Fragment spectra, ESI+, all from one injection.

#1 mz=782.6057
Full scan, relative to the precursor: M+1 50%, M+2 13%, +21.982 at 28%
• 57.0340 → 43 [C3H5O+],
• 57.0704 → 90 [C4H9+],
• 69.0704 → 3,
• 71.0858 → 100 [C5H11+],
• 81.0705 → 5 [C6H9+],
• 85.1015 → 71 [C6H13+],
• 86.0968 → 3,
• 91.9545 → 2,
• 95.0863 → 3,
• 99.1172 → 14 [C7H15+],
• 109.1020 → 2,
• 113.1329 → 7 [C8H17+],
• 127.1490 → 4,
• 141.1647 → 3,
• 169.1962 → 3,
• 184.0739 → 69 [C5H15NO4P+],
• 358.3104 → 8 [C24H40NO+],
• 641.5888 → 29 [C43H77O3+]
What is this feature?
The ion is best explained as C45H85NO7P+. Observed at 866 s. Collision energy 27.5.

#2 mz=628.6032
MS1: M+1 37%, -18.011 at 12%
• 81.0703 → 2,
• 91.9510 → 6,
• 95.0859 → 3,
• 250.2541 → 6 [C17H32N+],
• 252.2688 → 11 [C17H34N+],
• 262.2538 → 59 [C18H32N+],
• 262.2816 → 3,
• 264.2403 → 4,
• 264.2693 → 100 [C18H34N+],
• 280.2646 → 11 [C18H34NO+],
• 282.2795 → 15 [C18H36NO+]
Identity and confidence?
Composition C42H78NO2+; not identified further. (p = 0.99). Observed at 917 s. Collision energy 27.5.

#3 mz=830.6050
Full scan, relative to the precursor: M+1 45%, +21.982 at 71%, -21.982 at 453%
• 71.0857 → 7 [C5H11+],
• 86.0968 → 6 [C5H12N+],
• 91.9523 → 26,
• 120.9668 → 10,
• 164.0093 → 11,
• 184.0740 → 100 [C5H15NO4P+],
• 185.0781 → 8,
• 186.0786 → 9,
• 217.9412 → 6,
• 249.7252 → 6,
• 350.3750 → 6,
• 550.9296 → 7,
• 689.5828 → 15,
• 787.5580 → 11 [C46H78NO7P+•],
• 809.6172 → 6
Best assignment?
Level 4: C49H85NO7P+. Observed at 947 s. Collision energy 27.5.

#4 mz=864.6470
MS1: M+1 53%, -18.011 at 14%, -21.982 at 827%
• 64.0945 → 4,
• 86.0967 → 17 [C5H12N+],
• 91.9516 → 20,
• 146.9821 → 50 [C2H5NaO4P+],
• 184.0741 → 100,
• 393.8613 → 5,
• 681.5764 → 25,
• 767.2961 → 6
Annotation?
Composition C48H92NNaO8P+; not identified further. This ion alone may not settle the call. (p = 0.97). Observed at 944 s. Collision energy 27.5.

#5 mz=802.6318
• 60.0447 → 3,
• 86.0968 → 5 [C5H12N+],
• 91.9506 → 3,
• 184.0740 → 100 [C5H15NO4P+],
• 185.0775 → 11,
• 186.0784 → 7,
• 282.2798 → 3,
• 300.2902 → 3,
• 622.6162 → 8 [C40H80NO3+]
Which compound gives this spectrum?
Ion C45H89NO8P+, likely [M+H]+ of C45H88NO8P; structure open. Class: Glycerophospholipids. (p = 0.95). Observed at 875 s. Collision energy 27.5.

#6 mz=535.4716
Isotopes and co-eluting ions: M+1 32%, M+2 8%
• 57.0704 → 9 [C4H9+],
• 71.0858 → 6 [C5H11+],
• 85.1015 → 4 [C6H13+],
• 91.9508 → 10,
• 107.0495 → 100 [C7H7O+],
• 149.0603 → 71 [C9H9O2+],
• 163.1118 → 9 [C11H15O+],
• 167.0714 → 9 [C9H11O3+],
• 167.7946 → 2,
• 178.0508 → 2
What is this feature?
Precursor ion composition C34H63O4+; no structure assigned. Observed at 866 s. Collision energy 27.5.

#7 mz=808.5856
• 57.0339 → 31 [C3H5O+],
• 57.0703 → 65 [C4H9+],
• 71.0858 → 69 [C5H11+],
• 81.0703 → 6 [C6H9+],
• 85.1013 → 54 [C6H13+],
• 86.0968 → 10 [C5H12N+],
• 91.9540 → 10,
• 99.1174 → 10 [C7H15+],
• 113.1332 → 6 [C8H17+],
• 146.9825 → 12 [C2H5NaO4P+],
• 184.0740 → 100,
• 331.9216 → 5,
• 356.2937 → 5,
• 446.6785 → 4,
• 452.2137 → 4,
• 495.7675 → 4,
• 625.5172 → 7,
• 667.6077 → 19
What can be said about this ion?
Composition C44H84NNaO8P+; not identified further. Class: Glycerophospholipids. This ion alone may not settle the call. (p = 0.90). Observed at 942 s. Collision energy 27.5.

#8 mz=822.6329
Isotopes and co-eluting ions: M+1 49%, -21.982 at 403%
• 57.0340 → 12 [C3H5O+],
• 57.0703 → 23 [C4H9+],
• 85.1015 → 19 [C6H13+],
• 85.9056 → 12,
• 86.0968 → 44 [C5H12N+],
• 90.0780 → 12,
• 91.9495 → 47,
• 146.9821 → 38 [C2H5NaO4P+],
• 184.0738 → 100,
• 215.2144 → 13,
• 228.1120 → 15,
• 617.5797 → 25,
• 639.5719 → 17,
• 731.9251 → 15,
• 763.5570 → 33,
• 822.6280 → 17 [C46H90NNaO7P+ (precursor)]
Identity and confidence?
Composition C46H90NNaO7P+; not identified further. This ion alone may not settle the call. (p = 0.93). Observed at 933 s. Collision energy 27.5.

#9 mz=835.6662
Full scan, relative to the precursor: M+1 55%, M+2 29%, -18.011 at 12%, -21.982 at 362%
• 60.0614 → 3,
• 86.0968 → 31 [C5H12N+],
• 91.9471 → 4,
• 91.9522 → 18,
• 97.8550 → 5,
• 104.1076 → 4,
• 146.9824 → 26 [C2H5NaO4P+],
• 184.0739 → 100,
• 185.0778 → 24,
• 186.0800 → 6,
• 312.8007 → 5,
• 410.1815 → 4,
• 652.6023 → 95,
• 776.5949 → 31 [C44H84NNaO6P+]
Identity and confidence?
Composition C47H93N2NaO6P+; not identified further. Class: Sphingolipids. (p = 0.95). Observed at 961 s. Collision energy 27.5.

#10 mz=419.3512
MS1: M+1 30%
• 57.0704 → 6 [C4H9+],
• 71.0858 → 6 [C5H11+],
• 85.1016 → 3,
• 107.0496 → 100 [C7H7O+],
• 121.0651 → 4 [C8H9O+],
• 149.0602 → 10 [C9H9O2+]
Which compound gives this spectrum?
Composition C27H47O3+; not identified further. (p = 1.00). Observed at 869 s. Collision energy 27.5.

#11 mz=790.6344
• 86.0968 → 3,
• 184.0740 → 100 [C5H15NO4P+],
• 185.0777 → 10
What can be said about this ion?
Composition C44H89NO8P+; not identified further. Class: Glycerophospholipids. (p = 1.00). Observed at 952 s. Collision energy 27.5.

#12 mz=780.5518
• 67.0546 → 25 [C5H7+],
• 79.0546 → 15 [C6H7+],
• 81.0701 → 35 [C6H9+],
• 91.0546 → 20 [C7H7+],
• 93.0702 → 22 [C7H9+],
• 95.0859 → 27 [C7H11+],
• 97.0652 → 13 [C6H9O+],
• 105.0703 → 18 [C8H9+],
• 107.0860 → 19 [C8H11+],
• 109.1017 → 15 [C8H13+],
• 119.0861 → 36 [C9H11+],
• 121.1017 → 19 [C9H13+],
• 129.0551 → 21 [C6H9O3+],
• 133.1017 → 24 [C10H13+],
• 203.1803 → 29 [C15H23+],
• 322.3483 → 29 [C22H44N+],
• 361.2748 → 100,
• 420.3256 → 55
What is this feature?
Lipid PC 34:2 (C42H80NO8P, [M+Na]+); chains and positions are not fixed. This ion alone may not settle the call. (p = 0.92). Observed at 893 s. Collision energy 27.5.

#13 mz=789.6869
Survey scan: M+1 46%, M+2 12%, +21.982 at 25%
• 86.0966 → 3,
• 184.0739 → 100 [C5H15NO4P+],
• 185.0777 → 4
Which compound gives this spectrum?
Ion C45H94N2O6P+, likely [M+H]+ of C45H93N2O6P; structure open. (p = 0.92). Observed at 955 s. Collision energy 27.5.

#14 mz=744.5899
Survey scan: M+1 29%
• 57.0340 → 18 [C3H5O+],
• 57.0704 → 61 [C4H9+],
• 71.0859 → 79 [C5H11+],
• 75.9658 → 20,
• 85.1015 → 67 [C6H13+],
• 91.9524 → 88,
• 95.9580 → 25,
• 103.0925 → 21,
• 184.0746 → 100 [C5H15NO4P+],
• 301.1927 → 22 [C16H30O3P+],
• 397.2700 → 25 [C19H42O6P+],
• 603.5670 → 36
Annotation?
Composition C42H83NO7P+; not identified further. (p = 0.98). Observed at 867 s. Collision energy 27.5.

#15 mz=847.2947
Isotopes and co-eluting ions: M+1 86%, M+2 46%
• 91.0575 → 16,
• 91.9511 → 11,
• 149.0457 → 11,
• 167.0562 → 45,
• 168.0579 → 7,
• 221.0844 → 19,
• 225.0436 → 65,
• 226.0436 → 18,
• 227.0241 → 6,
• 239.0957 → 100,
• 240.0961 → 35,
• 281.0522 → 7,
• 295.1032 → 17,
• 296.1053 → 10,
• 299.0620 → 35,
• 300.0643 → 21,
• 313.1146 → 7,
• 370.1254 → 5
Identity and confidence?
Unknown. Observed at 973 s. Collision energy 27.5.

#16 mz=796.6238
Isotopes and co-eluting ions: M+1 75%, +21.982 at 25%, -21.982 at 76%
• 57.0703 → 43 [C4H9+],
• 71.0858 → 43 [C5H11+],
• 85.1016 → 31 [C6H13+],
• 91.9479 → 26,
• 91.9533 → 50,
• 184.0741 → 100 [C5H15NO4P+],
• 495.1420 → 21,
• 522.1827 → 23,
• 584.9826 → 21,
• 655.5943 → 26,
• 662.9117 → 22
Identity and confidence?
Level 3: PC O-38:4 | C46H86NO7P | [M+H]+. Observed at 963 s. Collision energy 27.5.

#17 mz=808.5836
• 57.0340 → 6 [C3H5O+],
• 57.0704 → 18 [C4H9+],
• 69.0702 → 16 [C5H9+],
• 71.0859 → 13 [C5H11+],
• 81.0702 → 7 [C6H9+],
• 83.0858 → 21 [C6H11+],
• 85.1016 → 9 [C6H13+],
• 86.0968 → 9 [C5H12N+],
• 91.9528 → 10,
• 95.0861 → 8 [C7H11+],
• 97.1015 → 22 [C7H13+],
• 109.1017 → 4 [C8H13+],
• 111.1170 → 13 [C8H15+],
• 125.1329 → 5 [C9H17+],
• 146.9822 → 15,
• 184.0740 → 100 [C5H15NO4P+],
• 625.5192 → 6,
• 667.6013 → 7
What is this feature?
Lipid PC 38:5 (C46H82NO8P, [M+H]+); chains and positions are not fixed. (p = 0.93). Observed at 896 s. Collision energy 27.5.

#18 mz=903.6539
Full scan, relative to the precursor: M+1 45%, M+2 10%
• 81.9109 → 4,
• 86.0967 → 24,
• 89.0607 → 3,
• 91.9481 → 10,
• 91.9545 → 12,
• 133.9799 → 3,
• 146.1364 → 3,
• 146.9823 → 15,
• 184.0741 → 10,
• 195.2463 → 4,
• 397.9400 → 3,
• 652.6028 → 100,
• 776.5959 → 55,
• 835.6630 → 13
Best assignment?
Unknown. Observed at 907 s. Collision energy 27.5.

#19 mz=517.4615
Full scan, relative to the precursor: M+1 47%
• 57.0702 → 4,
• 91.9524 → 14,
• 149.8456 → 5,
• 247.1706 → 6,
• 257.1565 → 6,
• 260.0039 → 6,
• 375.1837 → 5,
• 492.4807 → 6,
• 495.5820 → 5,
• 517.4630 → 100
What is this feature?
No annotation. Observed at 965 s. Collision energy 27.5.

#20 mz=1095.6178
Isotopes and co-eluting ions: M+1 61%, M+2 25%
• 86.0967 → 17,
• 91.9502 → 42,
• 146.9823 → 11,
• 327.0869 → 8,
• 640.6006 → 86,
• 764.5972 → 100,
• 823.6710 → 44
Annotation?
No annotation. Observed at 958 s. Collision energy 27.5.

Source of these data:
Species: Mus musculus
Mass spectrometer: Thermo Q Exactive Orbitrap
Sample metadata: medium: high-fat diet; treatment: dimethyl fumarate; material: blood plasma; sample source: Plasma; chromatography: Reversed phase; Thermo Acclaim C30 (150 x 2.1mm,3um)
Data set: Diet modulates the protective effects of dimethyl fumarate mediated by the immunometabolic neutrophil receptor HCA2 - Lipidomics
